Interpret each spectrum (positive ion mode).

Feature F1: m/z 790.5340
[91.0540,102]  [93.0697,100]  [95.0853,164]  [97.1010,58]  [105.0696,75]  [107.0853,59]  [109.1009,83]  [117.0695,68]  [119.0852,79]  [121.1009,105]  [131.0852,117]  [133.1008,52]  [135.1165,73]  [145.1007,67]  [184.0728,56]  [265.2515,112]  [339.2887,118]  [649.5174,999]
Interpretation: Composition C45H77NO8P+; not identified further. Likely class: Glycerophospholipids. Observed at 52.1 min.
Fragment ions: 91.0540 C7H7+ | 93.0697 C7H9+ | 95.0853 C7H11+ | 97.1010 C7H13+ | 105.0696 C8H9+ | 107.0853 C8H11+ | 109.1009 C8H13+ | 117.0695 C9H9+ | 119.0852 C9H11+ | 121.1009 C9H13+ | 131.0852 C10H11+ | 133.1008 C10H13+ | 135.1165 C10H15+ | 145.1007 C11H13+ | 184.0728 C5H15NO4P+ | 265.2515 C18H33O+ | 339.2887 C21H39O3+ | 649.5174 C43H69O4+

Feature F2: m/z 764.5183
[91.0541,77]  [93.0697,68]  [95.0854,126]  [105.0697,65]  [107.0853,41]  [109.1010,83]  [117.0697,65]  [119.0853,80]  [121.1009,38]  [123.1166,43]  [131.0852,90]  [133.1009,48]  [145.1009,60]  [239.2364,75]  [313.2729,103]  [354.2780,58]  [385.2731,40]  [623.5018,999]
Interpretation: phosphatidylethanolamine; PE 38:6; C43H74NO8P; [M+H]+. Observed at 51.7 min.
Fragment ions: 91.0541 C7H7+ | 93.0697 C7H9+ | 95.0854 C7H11+ | 105.0697 C8H9+ | 107.0853 C8H11+ | 109.1010 C8H13+ | 117.0697 C9H9+ | 119.0853 C9H11+ | 123.1166 C9H15+ | 131.0852 C10H11+ | 133.1009 C10H13+ | 145.1009 C11H13+ | 239.2364 C16H31O+ | 313.2729 C19H37O3+ | 354.2780 C24H36NO+ | 623.5018 C41H67O4+

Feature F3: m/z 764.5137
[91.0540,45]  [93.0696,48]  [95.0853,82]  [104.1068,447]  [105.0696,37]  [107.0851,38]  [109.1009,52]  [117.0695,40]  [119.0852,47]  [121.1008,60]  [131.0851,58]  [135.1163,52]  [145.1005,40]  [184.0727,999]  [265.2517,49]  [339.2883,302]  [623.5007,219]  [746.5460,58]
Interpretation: Composition C43H75NO8P+; not identified further. Likely class: Glycerophospholipids. Observed at 50.7 min.
Fragment ions: 91.0540 C7H7+ | 93.0696 C7H9+ | 95.0853 C7H11+ | 104.1068 C5H14NO+ | 109.1009 C8H13+ | 119.0852 C9H11+ | 121.1008 C9H13+ | 131.0851 C10H11+ | 135.1163 C10H15+ | 145.1005 C11H13+ | 184.0727 C5H15NO4P+ | 265.2517 C18H33O+ | 339.2883 C21H39O3+ | 623.5007 C41H67O4+

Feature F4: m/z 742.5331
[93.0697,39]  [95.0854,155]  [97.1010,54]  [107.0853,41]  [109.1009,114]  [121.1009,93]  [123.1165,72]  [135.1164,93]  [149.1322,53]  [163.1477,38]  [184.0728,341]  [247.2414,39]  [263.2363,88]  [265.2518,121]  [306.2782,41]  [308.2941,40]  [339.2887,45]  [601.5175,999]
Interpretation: Composition C41H77NO8P+; not identified further. Likely class: Glycerophospholipids. Observed at 53.6 min.
Fragment ions: 95.0854 C7H11+ | 97.1010 C7H13+ | 107.0853 C8H11+ | 109.1009 C8H13+ | 121.1009 C9H13+ | 123.1165 C9H15+ | 135.1164 C10H15+ | 149.1322 C11H17+ | 184.0728 C5H15NO4P+ | 263.2363 C18H31O+ | 265.2518 C18H33O+ | 306.2782 C20H36NO+ | 308.2941 C20H38NO+ | 339.2887 C21H39O3+ | 601.5175 C39H69O4+

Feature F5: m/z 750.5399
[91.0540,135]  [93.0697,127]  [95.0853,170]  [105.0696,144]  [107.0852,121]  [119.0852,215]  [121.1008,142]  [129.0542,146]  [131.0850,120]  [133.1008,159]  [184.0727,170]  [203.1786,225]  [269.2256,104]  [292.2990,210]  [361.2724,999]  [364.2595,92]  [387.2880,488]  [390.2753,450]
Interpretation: Composition C43H77NO7P+; not identified further. Likely class: Glycerophospholipids. Observed at 54.9 min.
Fragment ions: 91.0540 C7H7+ | 93.0697 C7H9+ | 95.0853 C7H11+ | 105.0696 C8H9+ | 107.0852 C8H11+ | 119.0852 C9H11+ | 121.1008 C9H13+ | 129.0542 C6H9O3+ | 131.0850 C10H11+ | 133.1008 C10H13+ | 184.0727 C5H15NO4P+ | 203.1786 C15H23+ | 269.2256 C20H29+ | 292.2990 C20H38N+ | 361.2724 C23H37O3+ | 364.2595 C18H39NO4P+ | 387.2880 C25H39O3+ | 390.2753 C20H41NO4P+

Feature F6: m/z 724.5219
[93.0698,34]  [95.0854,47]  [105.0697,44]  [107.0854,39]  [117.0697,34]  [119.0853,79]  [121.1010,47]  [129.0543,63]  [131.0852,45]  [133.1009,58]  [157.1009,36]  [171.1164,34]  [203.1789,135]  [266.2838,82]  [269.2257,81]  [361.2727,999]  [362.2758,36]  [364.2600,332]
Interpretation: Composition C41H75NO7P+; not identified further. Likely class: Glycerophospholipids. Observed at 54.5 min.
Fragment ions: 95.0854 C7H11+ | 105.0697 C8H9+ | 119.0853 C9H11+ | 121.1010 C9H13+ | 129.0543 C6H9O3+ | 131.0852 C10H11+ | 133.1009 C10H13+ | 203.1789 C15H23+ | 266.2838 C18H36N+ | 269.2257 C20H29+ | 361.2727 C23H37O3+ | 364.2600 C18H39NO4P+

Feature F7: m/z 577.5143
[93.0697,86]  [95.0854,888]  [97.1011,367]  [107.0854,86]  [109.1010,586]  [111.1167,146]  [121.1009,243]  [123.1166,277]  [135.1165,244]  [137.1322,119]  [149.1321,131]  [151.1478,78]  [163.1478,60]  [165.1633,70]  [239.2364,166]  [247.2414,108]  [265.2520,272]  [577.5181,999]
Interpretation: Composition C37H69O4+; not identified further. Likely class: Glycerolipids. Observed at 55.3 min.
Fragment ions: 93.0697 C7H9+ | 95.0854 C7H11+ | 97.1011 C7H13+ | 107.0854 C8H11+ | 109.1010 C8H13+ | 111.1167 C8H15+ | 121.1009 C9H13+ | 123.1166 C9H15+ | 135.1165 C10H15+ | 137.1322 C10H17+ | 149.1321 C11H17+ | 151.1478 C11H19+ | 163.1478 C12H19+ | 165.1633 C12H21+ | 239.2364 C16H31O+ | 247.2414 C18H31+ | 265.2520 C18H33O+ | 577.5181 precursor

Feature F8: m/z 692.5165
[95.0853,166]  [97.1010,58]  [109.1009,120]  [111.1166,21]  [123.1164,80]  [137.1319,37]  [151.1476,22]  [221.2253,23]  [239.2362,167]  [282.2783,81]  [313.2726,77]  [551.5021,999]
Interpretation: PE 32:0, C37H74NO8P, [M+H]+; phosphatidylethanolamine by its class-specific fragments. Observed at 54.9 min.
Fragment ions: 95.0853 C7H11+ | 97.1010 C7H13+ | 109.1009 C8H13+ | 123.1164 C9H15+ | 239.2362 C16H31O+ | 282.2783 C18H36NO+ | 313.2726 C19H37O3+ | 551.5021 C35H67O4+

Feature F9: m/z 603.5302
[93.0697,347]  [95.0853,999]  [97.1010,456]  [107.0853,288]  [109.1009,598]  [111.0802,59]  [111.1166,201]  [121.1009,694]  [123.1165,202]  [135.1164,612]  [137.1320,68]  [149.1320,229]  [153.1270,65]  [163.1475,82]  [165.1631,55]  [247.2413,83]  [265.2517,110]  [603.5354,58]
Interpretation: Composition C39H71O4+; not identified further. Likely class: Glycerolipids. Observed at 50.7 min.
Fragment ions: 93.0697 C7H9+ | 95.0853 C7H11+ | 97.1010 C7H13+ | 107.0853 C8H11+ | 109.1009 C8H13+ | 111.0802 C7H11O+ | 111.1166 C8H15+ | 121.1009 C9H13+ | 123.1165 C9H15+ | 135.1164 C10H15+ | 137.1320 C10H17+ | 149.1320 C11H17+ | 153.1270 C10H17O+ | 163.1475 C12H19+ | 165.1631 C12H21+ | 247.2413 C18H31+ | 265.2517 C18H33O+ | 603.5354 precursor

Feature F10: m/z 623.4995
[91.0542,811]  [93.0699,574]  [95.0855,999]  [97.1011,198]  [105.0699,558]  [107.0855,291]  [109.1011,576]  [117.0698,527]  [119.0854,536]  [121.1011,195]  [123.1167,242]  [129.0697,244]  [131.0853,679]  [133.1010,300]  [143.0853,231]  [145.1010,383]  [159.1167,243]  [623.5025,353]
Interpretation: Composition C41H67O4+; not identified further. Likely class: Glycerolipids. Observed at 51.7 min.
Fragment ions: 91.0542 C7H7+ | 93.0699 C7H9+ | 95.0855 C7H11+ | 97.1011 C7H13+ | 105.0699 C8H9+ | 107.0855 C8H11+ | 109.1011 C8H13+ | 117.0698 C9H9+ | 119.0854 C9H11+ | 121.1011 C9H13+ | 123.1167 C9H15+ | 129.0697 C10H9+ | 131.0853 C10H11+ | 133.1010 C10H13+ | 143.0853 C11H11+ | 145.1010 C11H13+ | 159.1167 C12H15+ | 623.5025 precursor

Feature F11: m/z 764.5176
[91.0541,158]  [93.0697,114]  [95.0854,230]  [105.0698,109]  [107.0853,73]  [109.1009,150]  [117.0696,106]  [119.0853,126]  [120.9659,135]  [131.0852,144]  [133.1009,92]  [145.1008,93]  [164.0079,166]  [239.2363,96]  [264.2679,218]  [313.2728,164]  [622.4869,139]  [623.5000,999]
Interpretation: Fragments are those of a phosphatidylethanolamine. Mass fits PE 38:6, C43H74NO8P, as [M+H]+. Observed at 52.8 min.
Fragment ions: 91.0541 C7H7+ | 93.0697 C7H9+ | 95.0854 C7H11+ | 105.0698 C8H9+ | 107.0853 C8H11+ | 109.1009 C8H13+ | 117.0696 C9H9+ | 119.0853 C9H11+ | 131.0852 C10H11+ | 133.1009 C10H13+ | 145.1008 C11H13+ | 239.2363 C16H31O+ | 264.2679 C18H34N+ | 313.2728 C19H37O3+

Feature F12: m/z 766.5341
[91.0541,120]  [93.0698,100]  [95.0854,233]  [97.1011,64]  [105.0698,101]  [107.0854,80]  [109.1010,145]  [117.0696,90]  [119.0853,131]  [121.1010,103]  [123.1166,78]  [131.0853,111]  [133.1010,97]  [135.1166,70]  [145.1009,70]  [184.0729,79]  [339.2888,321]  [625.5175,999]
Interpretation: Composition C43H77NO8P+; not identified further. Likely class: Glycerophospholipids. Observed at 52.9 min.
Fragment ions: 91.0541 C7H7+ | 93.0698 C7H9+ | 95.0854 C7H11+ | 97.1011 C7H13+ | 105.0698 C8H9+ | 107.0854 C8H11+ | 109.1010 C8H13+ | 117.0696 C9H9+ | 119.0853 C9H11+ | 121.1010 C9H13+ | 123.1166 C9H15+ | 131.0853 C10H11+ | 133.1010 C10H13+ | 135.1166 C10H15+ | 145.1009 C11H13+ | 184.0729 C5H15NO4P+ | 339.2888 C21H39O3+ | 625.5175 C41H69O4+

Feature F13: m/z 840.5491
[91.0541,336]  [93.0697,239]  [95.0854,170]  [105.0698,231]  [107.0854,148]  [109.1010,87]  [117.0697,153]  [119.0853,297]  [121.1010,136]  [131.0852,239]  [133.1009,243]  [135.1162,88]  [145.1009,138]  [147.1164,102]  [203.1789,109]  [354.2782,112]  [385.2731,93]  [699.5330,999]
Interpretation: Fragments are those of a phosphatidylethanolamine. Mass fits PE 44:10, C49H78NO8P, as [M+H]+. Observed at 51.8 min.
Fragment ions: 91.0541 C7H7+ | 93.0697 C7H9+ | 95.0854 C7H11+ | 105.0698 C8H9+ | 107.0854 C8H11+ | 109.1010 C8H13+ | 117.0697 C9H9+ | 119.0853 C9H11+ | 121.1010 C9H13+ | 131.0852 C10H11+ | 133.1009 C10H13+ | 135.1162 C10H15+ | 145.1009 C11H13+ | 147.1164 C11H15+ | 203.1789 C15H23+ | 354.2782 C24H36NO+ | 385.2731 C25H37O3+ | 699.5330 C47H71O4+

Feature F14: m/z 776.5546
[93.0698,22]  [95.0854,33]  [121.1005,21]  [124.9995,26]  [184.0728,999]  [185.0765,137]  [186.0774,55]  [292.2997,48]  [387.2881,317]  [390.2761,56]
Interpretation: Composition C45H79NO7P+; not identified further. Likely class: Glycerophospholipids. Observed at 55.4 min.
Fragment ions: 184.0728 C5H15NO4P+ | 292.2997 C20H38N+ | 387.2881 C25H39O3+ | 390.2761 C20H41NO4P+

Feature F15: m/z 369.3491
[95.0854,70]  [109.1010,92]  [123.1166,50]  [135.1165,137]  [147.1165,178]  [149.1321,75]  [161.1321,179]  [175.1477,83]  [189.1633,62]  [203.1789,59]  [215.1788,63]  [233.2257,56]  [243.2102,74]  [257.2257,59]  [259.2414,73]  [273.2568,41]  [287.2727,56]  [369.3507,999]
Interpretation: Composition C27H45+; not identified further. Likely class: Steroids and steroid derivatives. Observed at 50.6 min.
Fragment ions: 95.0854 C7H11+ | 109.1010 C8H13+ | 123.1166 C9H15+ | 135.1165 C10H15+ | 147.1165 C11H15+ | 149.1321 C11H17+ | 161.1321 C12H17+ | 175.1477 C13H19+ | 189.1633 C14H21+ | 203.1789 C15H23+ | 215.1788 C16H23+ | 233.2257 C17H29+ | 243.2102 C18H27+ | 257.2257 C19H29+ | 259.2414 C19H31+ | 273.2568 C20H33+ loss of C7H12 | 287.2727 C21H35+ loss of C6H10 | 369.3507 precursor

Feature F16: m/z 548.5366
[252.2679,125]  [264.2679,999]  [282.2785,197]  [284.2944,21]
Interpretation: Head-group and chain ions give ceramide: Cer 18:1;O2/18:0, C36H71NO3, [M+H-H2O]+. Observed at 55.4 min.
Fragment ions: 252.2679 C17H34N+ | 264.2679 C18H34N+ | 282.2785 C18H36NO+

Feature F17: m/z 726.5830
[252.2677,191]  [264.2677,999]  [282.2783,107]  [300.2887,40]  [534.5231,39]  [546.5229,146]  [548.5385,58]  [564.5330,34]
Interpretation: Fragments are those of a hexosylceramide. Mass fits HexCer 18:1;O2/18:1, C42H79NO8, as [M+H]+. Double-bond positions are not determined. Observed at 54.5 min.
Fragment ions: 252.2677 C17H34N+ | 264.2677 C18H34N+ | 282.2783 C18H36NO+ | 300.2887 C18H38NO2+ | 546.5229 C36H68NO2+ | 548.5385 C36H70NO2+

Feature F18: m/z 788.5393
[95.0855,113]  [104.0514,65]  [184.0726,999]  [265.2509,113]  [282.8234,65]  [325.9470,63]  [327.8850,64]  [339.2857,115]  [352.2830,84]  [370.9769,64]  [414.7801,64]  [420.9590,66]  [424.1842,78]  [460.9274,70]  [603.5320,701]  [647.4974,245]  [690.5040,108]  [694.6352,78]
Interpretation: phosphatidylserine; PS 36:2; C42H78NO10P; [M+H]+. Observed at 49.9 min.
Fragment ions: 95.0855 C7H11+ | 265.2509 C18H33O+ | 352.2830 C21H38NO3+ | 603.5320 C39H71O4+ | 647.4974 C36H72O7P+ | 690.5040 C37H73NO8P+ loss of C5H6O2

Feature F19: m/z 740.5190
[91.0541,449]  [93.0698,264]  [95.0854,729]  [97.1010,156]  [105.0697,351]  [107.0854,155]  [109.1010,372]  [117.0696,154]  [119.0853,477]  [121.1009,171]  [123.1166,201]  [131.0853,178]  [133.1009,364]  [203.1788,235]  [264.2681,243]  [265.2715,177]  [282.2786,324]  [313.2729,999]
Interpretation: Composition C41H75NO8P+; not identified further. Observed at 52.4 min.
Fragment ions: 91.0541 C7H7+ | 93.0698 C7H9+ | 95.0854 C7H11+ | 97.1010 C7H13+ | 105.0697 C8H9+ | 107.0854 C8H11+ | 109.1010 C8H13+ | 117.0696 C9H9+ | 119.0853 C9H11+ | 121.1009 C9H13+ | 123.1166 C9H15+ | 131.0853 C10H11+ | 133.1009 C10H13+ | 203.1788 C15H23+ | 264.2681 C18H34N+ | 282.2786 C18H36NO+ | 313.2729 C19H37O3+

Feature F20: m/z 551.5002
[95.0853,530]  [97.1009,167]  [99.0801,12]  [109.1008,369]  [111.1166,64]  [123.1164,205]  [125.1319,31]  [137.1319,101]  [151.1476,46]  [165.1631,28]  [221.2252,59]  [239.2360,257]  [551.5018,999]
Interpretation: Composition C35H67O4+; not identified further. Likely class: Glycerolipids. Observed at 55.0 min.
Fragment ions: 95.0853 C7H11+ | 97.1009 C7H13+ | 109.1008 C8H13+ | 111.1166 C8H15+ | 123.1164 C9H15+ | 125.1319 C9H17+ | 137.1319 C10H17+ | 151.1476 C11H19+ | 165.1631 C12H21+ | 221.2252 C16H29+ | 239.2360 C16H31O+ | 551.5018 precursor

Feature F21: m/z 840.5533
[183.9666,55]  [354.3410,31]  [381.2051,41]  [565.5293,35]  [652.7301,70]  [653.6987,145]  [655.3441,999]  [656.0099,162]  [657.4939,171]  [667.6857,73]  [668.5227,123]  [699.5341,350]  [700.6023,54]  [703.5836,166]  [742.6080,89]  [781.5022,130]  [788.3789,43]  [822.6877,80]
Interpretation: Level 3: PE 44:10 | C49H78NO8P | [M+H]+. Observed at 50.8 min.
Fragment ions: 381.2051 C24H29O4+ | 699.5341 C47H71O4+ | 700.6023 C48H78NO2+ | 781.5022 C46H72NO7P+•

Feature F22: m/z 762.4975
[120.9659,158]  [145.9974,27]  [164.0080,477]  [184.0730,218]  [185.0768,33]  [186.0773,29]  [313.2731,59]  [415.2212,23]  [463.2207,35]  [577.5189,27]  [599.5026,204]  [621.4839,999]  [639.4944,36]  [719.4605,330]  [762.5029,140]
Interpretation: Composition C41H74NNaO8P+; not identified further. Likely class: Glycerophospholipids. Observed at 52.8 min.
Fragment ions: 164.0080 C2H8NNaO4P+ | 313.2731 C19H37O3+ | 599.5026 C39H67O4+ | 719.4605 C39H69NaO8P+ loss of C2H5N | 762.5029 precursor

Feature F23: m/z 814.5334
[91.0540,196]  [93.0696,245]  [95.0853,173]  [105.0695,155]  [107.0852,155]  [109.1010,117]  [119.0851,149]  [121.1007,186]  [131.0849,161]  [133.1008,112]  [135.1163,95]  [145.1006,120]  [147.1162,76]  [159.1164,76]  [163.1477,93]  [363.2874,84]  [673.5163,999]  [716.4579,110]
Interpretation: Composition C47H77NO8P+; not identified further. Likely class: Glycerophospholipids. Observed at 50.5 min.
Fragment ions: 91.0540 C7H7+ | 93.0696 C7H9+ | 95.0853 C7H11+ | 105.0695 C8H9+ | 107.0852 C8H11+ | 109.1010 C8H13+ | 119.0851 C9H11+ | 121.1007 C9H13+ | 131.0849 C10H11+ | 133.1008 C10H13+ | 135.1163 C10H15+ | 145.1006 C11H13+ | 147.1162 C11H15+ | 159.1164 C12H15+ | 163.1477 C12H19+ | 363.2874 C23H39O3+ | 673.5163 C45H69O4+ | 716.4579 C45H65O5P+•

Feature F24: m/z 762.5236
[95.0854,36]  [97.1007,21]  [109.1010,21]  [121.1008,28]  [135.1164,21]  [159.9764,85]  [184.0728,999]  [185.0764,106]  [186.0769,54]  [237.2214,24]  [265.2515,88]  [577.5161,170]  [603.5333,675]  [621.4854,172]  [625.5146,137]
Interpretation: Ion C40H77NO10P+, likely [M+H]+ of C40H76NO10P; structure open. Likely class: Glycerophospholipids. Observed at 50.7 min.
Fragment ions: 184.0728 C5H15NO4P+ | 265.2515 C18H33O+ | 577.5161 C37H69O4+ | 603.5333 C39H71O4+ | 621.4854 C34H70O7P+ | 625.5146 C34H74O7P+

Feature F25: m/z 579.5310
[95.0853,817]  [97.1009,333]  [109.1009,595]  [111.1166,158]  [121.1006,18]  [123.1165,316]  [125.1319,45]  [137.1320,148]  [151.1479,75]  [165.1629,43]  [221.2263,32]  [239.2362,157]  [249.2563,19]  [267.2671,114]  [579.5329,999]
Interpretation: Composition C37H71O4+; not identified further. Observed at 53.2 min.
Fragment ions: 95.0853 C7H11+ | 97.1009 C7H13+ | 109.1009 C8H13+ | 111.1166 C8H15+ | 123.1165 C9H15+ | 125.1319 C9H17+ | 137.1320 C10H17+ | 151.1479 C11H19+ | 165.1629 C12H21+ | 239.2362 C16H31O+ | 267.2671 C18H35O+ | 579.5329 precursor

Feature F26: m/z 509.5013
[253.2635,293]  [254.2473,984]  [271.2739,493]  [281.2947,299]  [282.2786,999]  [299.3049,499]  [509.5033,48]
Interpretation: Composition C32H65N2O2+; not identified further. Observed at 53.5 min.
Fragment ions: 253.2635 C16H33N2+ | 254.2473 C16H32NO+ | 271.2739 C16H35N2O+ | 281.2947 C18H37N2+ | 282.2786 C18H36NO+ | 299.3049 C18H39N2O+ | 509.5033 precursor

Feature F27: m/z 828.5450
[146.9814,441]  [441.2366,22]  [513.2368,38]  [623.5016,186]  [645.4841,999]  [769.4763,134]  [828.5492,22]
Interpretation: Ion C46H80NNaO8P+, likely [M+Na]+ of C46H80NO8P; structure open. Likely class: Glycerophospholipids. Observed at 50.3 min.
Fragment ions: 146.9814 C2H5NaO4P+ | 769.4763 C43H71NaO8P+ loss of C3H9N | 828.5492 precursor

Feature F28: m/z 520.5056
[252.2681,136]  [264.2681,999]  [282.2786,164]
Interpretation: Fragments are those of a ceramide. Mass fits Cer 18:1;O2/16:0, C34H67NO3, as [M+H-H2O]+. Observed at 55.4 min.
Fragment ions: 252.2681 C17H34N+ | 264.2681 C18H34N+ | 282.2786 C18H36NO+

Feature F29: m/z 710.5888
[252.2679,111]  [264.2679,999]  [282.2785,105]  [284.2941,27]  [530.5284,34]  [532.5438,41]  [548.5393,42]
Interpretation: Ion C42H80NO7+, likely [M+H-H2O]+ of C42H81NO8; structure open. Likely class: Sphingolipids. Observed at 55.3 min.
Fragment ions: 252.2679 C17H34N+ | 264.2679 C18H34N+ | 282.2785 C18H36NO+ | 532.5438 C36H70NO+ | 548.5393 C36H70NO2+

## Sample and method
Organism: Mus musculus
Instrument: LTQ Orbitrap Velos
Method: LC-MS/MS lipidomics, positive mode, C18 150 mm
Material: brain cortex
Time: 2 days
Extract: MPLEx chloroform/methanol, lipid phase
Treatment: mock (PBS)
Strain: C57BL/6J
Data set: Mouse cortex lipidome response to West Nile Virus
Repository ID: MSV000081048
